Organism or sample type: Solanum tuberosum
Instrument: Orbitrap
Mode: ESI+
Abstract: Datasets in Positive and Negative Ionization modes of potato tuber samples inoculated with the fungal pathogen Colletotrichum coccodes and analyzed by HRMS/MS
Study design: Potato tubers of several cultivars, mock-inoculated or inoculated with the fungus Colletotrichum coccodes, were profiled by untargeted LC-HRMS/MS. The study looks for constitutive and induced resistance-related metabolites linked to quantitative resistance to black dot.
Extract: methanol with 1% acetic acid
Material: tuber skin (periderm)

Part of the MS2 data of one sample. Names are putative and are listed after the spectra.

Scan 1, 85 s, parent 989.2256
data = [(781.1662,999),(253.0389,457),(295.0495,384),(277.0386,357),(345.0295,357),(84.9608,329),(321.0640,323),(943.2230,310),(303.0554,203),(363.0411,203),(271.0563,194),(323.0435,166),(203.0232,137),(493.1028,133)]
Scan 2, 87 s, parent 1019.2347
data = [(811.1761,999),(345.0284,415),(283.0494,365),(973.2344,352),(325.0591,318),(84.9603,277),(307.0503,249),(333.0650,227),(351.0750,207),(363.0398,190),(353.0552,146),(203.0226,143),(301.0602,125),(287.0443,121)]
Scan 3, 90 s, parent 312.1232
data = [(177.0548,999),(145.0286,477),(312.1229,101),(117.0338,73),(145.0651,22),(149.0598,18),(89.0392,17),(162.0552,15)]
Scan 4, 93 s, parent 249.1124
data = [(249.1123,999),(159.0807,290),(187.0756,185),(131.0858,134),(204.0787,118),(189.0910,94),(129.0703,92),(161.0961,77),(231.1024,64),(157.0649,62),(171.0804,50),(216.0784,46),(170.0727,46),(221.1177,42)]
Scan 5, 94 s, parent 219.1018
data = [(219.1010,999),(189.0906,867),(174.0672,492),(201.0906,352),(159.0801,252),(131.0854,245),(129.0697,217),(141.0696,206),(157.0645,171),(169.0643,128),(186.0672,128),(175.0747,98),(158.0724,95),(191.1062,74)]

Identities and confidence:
1 (989.2256): Unassigned.
2 (1019.2347): Unknown.
3 (312.1232): The ion is C18H18NO4+.
Fragment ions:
  117.0338 C8H5O+
  145.0286 C9H5O2+
  177.0548 C10H9O3+
  312.1229 precursor
4 (249.1124): The ion is C14H17O4+. Estimated probability 1.00.
Fragment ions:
  129.0703 C10H9+
  131.0858 C10H11+
  157.0649 C11H9O+
  159.0807 C11H11O+
  161.0961 C11H13O+
  170.0727 C12H10O+•
  171.0804 C12H11O+
  187.0756 C12H11O2+
  189.0910 C12H13O2+
  204.0787 C12H12O3+•
  216.0784 C13H12O3+•
  221.1177 C13H17O3+
  231.1024 C14H15O3+
  249.1123 precursor
5 (219.1018): The ion is C13H15O3+. Estimated probability 1.00.
Fragment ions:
  129.0697 C10H9+
  131.0854 C10H11+
  141.0696 C11H9+
  157.0645 C11H9O+
  158.0724 C11H10O+•
  159.0801 C11H11O+
  169.0643 C12H9O+
  174.0672 C11H10O2+•
  186.0672 C12H10O2+•
  189.0906 C12H13O2+
  191.1062 C12H15O2+
  201.0906 C13H13O2+
  219.1010 precursor
